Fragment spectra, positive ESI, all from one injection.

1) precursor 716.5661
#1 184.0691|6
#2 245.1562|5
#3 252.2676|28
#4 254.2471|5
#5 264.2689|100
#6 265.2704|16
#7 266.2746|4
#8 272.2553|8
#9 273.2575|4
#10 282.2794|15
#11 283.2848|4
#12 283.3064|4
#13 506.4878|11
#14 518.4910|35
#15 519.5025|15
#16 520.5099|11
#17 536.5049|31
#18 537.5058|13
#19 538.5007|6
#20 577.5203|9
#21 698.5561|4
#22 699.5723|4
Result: C40H78NO9+; most likely C40H77NO9 as [M+H]+. No structure assigned. Class: Sphingolipids. Estimated probability 0.97. Eluted at 637 s.
Assigned peaks: 252.2676 C17H34N+; 254.2471 C16H32NO+; 264.2689 C18H34N+; 273.2575 C20H33+; 282.2794 C18H36NO+; 518.4910 C34H64NO2+; 520.5099 C34H66NO2+; 536.5049 C34H66NO3+; 538.5007 C37H64NO+; 577.5203 C37H69O4+; 698.5561 C40H76NO8+ loss of H2O

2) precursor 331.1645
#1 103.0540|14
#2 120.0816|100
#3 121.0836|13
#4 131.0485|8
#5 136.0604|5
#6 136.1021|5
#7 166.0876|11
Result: The ion is C18H23N2O4+. Class: Carboxylic acids and derivatives. Estimated probability 0.96. Eluted at 46 s.
Assigned peaks: 103.0540 C8H7+; 120.0816 C8H10N+; 131.0485 C9H7O+; 136.0604 C4H10NO4+; 166.0876 C9H12NO2+
Possible structures for C9H11NO2 [2M+H]+ (probability): Phenylalanine, NC(Cc1ccccc1)C(=O)O: 30%; none of these: 70%

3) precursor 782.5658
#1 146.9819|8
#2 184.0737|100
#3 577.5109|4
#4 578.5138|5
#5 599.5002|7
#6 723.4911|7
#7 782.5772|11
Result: The ion is C42H82NNaO8P+. Class: Glycerophospholipids. Estimated probability 0.97. Eluted at 570 s.
Assigned peaks: 146.9819 C2H5NaO4P+; 723.4911 C39H73NaO8P+ loss of C3H9N

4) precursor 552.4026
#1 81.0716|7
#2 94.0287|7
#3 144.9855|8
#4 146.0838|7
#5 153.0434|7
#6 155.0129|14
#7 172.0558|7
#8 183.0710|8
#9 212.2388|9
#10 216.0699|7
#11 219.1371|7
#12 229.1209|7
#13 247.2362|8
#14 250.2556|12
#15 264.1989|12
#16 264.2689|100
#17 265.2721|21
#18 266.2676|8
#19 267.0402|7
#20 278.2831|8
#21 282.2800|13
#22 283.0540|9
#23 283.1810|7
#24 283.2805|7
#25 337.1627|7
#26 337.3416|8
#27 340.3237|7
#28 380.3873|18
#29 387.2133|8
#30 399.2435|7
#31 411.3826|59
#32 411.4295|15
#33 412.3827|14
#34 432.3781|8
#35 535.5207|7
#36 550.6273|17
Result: [M+H]+ of LPE 23:0, C28H58NO7P (rule-based lipid annotation). Branching and the place of the chain on the backbone are not determined. Eluted at 560 s.
Assigned peaks: 94.0287 C5H4NO+; 212.2388 C14H30N+; 219.1371 C14H19O2+; 264.2689 C18H34N+; 278.2831 C19H36N+; 282.2800 C18H36NO+; 340.3237 C21H42NO2+; 380.3873 C25H50NO+; 411.3826 C26H51O3+

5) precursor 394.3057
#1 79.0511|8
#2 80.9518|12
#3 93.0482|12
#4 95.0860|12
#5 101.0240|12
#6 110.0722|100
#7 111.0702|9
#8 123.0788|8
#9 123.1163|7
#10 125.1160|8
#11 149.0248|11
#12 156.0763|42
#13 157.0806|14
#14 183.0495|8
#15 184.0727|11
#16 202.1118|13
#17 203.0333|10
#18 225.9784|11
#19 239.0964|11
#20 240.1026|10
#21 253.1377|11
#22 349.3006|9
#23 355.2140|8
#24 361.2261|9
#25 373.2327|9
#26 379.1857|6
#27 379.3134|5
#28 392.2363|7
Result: C22H40N3O3+; most likely C22H39N3O3 as [M+H]+. No structure assigned. Class: Carboxylic acids and derivatives. Estimated probability 0.92. Eluted at 392 s.
Assigned peaks: 95.0860 C7H11+; 101.0240 C4H5O3+; 110.0722 C5H8N3+; 123.1163 C9H15+; 156.0763 C6H10N3O2+; 184.0727 C7H10N3O3+
Possible structures for C22H39N3O3 [M+H]+ (probability): C16:0 N-Acyl Histidine, CCCCCCCCCCCCCCCC(=O)NC(Cc1cnc[nH]1)C(=O)O: 19%; none of these: 81%

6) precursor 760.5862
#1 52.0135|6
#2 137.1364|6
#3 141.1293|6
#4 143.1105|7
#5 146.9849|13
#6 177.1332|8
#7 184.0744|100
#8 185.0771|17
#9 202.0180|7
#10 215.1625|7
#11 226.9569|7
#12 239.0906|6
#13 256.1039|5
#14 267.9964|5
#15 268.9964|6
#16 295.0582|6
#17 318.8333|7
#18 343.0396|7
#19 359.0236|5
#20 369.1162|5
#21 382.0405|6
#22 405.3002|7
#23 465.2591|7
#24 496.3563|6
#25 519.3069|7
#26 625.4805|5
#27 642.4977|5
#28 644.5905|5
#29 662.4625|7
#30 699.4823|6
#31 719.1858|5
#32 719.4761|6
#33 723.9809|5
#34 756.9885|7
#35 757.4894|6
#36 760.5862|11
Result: Lipid PC 34:1 (C42H82NO8P, [M+H]+); chains and positions are not fixed. Estimated probability 1.00. Eluted at 699 s.
Assigned peaks: 146.9849 C4H4O4P+; 215.1625 C12H23O3+; 239.0906 C12H15O5+; 405.3002 C25H41O4+; 465.2591 C22H42O8P+; 519.3069 C26H48O8P+; 625.4805 C33H70O8P+; 760.5862 precursor

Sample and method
Species named by the depositors: Homo sapiens
MS platform: maXis
Preparation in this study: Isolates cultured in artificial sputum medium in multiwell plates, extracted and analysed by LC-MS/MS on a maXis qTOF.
Medium: artificial sputum medium
Material: culture
Data set: CF Strains ASM Media
